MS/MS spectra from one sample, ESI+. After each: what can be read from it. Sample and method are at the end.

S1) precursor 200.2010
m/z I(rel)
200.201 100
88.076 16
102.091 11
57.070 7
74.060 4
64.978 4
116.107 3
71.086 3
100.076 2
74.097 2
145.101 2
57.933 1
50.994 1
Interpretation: Main product ions: 102.091 C5H12NO+, 88.076 C4H10NO+. Likely formula C12H25NO ([M+H]+, ion C12H26NO+). Class: Fatty Acyls. Confidence 0.99. Elutes at 357 s.
Chance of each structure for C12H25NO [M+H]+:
  Dodecanamide, CCCCCCCCCCCC(N)=O, p=0.38
  N,N-Dimethyldecanamide, CCCCCCCCCC(=O)N(C)C, p=0.06
  not listed, p=0.56

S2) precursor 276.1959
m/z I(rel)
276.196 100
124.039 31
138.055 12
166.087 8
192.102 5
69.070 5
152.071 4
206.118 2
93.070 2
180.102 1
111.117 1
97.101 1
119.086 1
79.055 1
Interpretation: Main product ions: 192.102 C11H14NO2+, 166.087 C9H12NO2+, 138.055 C7H8NO2+, 124.039 C6H6NO2+. Composition C17H26NO2+; not identified further. Confidence 1.00. Elutes at 363 s.

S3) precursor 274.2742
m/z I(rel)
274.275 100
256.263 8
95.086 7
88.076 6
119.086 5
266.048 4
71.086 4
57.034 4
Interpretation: Fragment formulas: 256.263 C16H34NO+, 95.086 C7H11+. Composition C16H36NO2+; not identified further. Confidence 1.00. Elutes at 366 s.
Chance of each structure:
  Palmitic acid, CCCCCCCCCCCCCCCC(=O)O as [M+NH4]+, p=0.30
  Lauryldiethanolamine, CCCCCCCCCCCCN(CCO)CCO as [M+H]+, p=0.15
  Methyl pentadecanoate, CCCCCCCCCCCCCCC(=O)OC as [M+NH4]+, p=0.04
  not listed, p=0.51

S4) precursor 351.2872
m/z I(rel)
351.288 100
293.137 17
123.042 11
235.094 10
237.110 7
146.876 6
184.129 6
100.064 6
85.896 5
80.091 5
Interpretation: Unknown. Elutes at 369 s.

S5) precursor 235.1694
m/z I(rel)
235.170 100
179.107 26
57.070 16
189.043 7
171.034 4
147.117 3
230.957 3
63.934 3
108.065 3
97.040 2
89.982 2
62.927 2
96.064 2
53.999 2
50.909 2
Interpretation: Fragment formulas: 179.107 C11H15O2+, 57.070 C4H9+. Likely formula C15H22O2 ([M+H]+, ion C15H23O2+). Confidence 0.91. Elutes at 374 s.
Chance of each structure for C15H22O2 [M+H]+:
  3,5-Ditert-butyl-4-hydroxybenzaldehyde, CC(C)(C)c1cc(C=O)cc(C(C)(C)C)c1O, p=0.29
  3,5-Di-tert-butylsalicylaldehyde, CC(C)(C)c1cc(C=O)c(O)c(C(C)(C)C)c1, p=0.08
  butan-2-yl 4-tert-butylbenzoate, CCC(C)OC(=O)c1ccc(C(C)(C)C)cc1, p=0.03
  not listed, p=0.60

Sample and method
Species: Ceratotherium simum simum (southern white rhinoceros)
Mass spectrometer: Q Exactive
Study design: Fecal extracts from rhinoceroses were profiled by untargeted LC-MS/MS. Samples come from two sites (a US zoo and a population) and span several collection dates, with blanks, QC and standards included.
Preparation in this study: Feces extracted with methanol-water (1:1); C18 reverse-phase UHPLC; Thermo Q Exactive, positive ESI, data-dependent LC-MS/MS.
Material: feces
Extract: methanol-water (1:1)
Health: healthy
Method: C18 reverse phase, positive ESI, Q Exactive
Sex: female
Latitude and longitude as deposited: 32.88 N, 117.23 W
Setting: zoo
Title: SD Zoo - Rhino fecal samples 2019
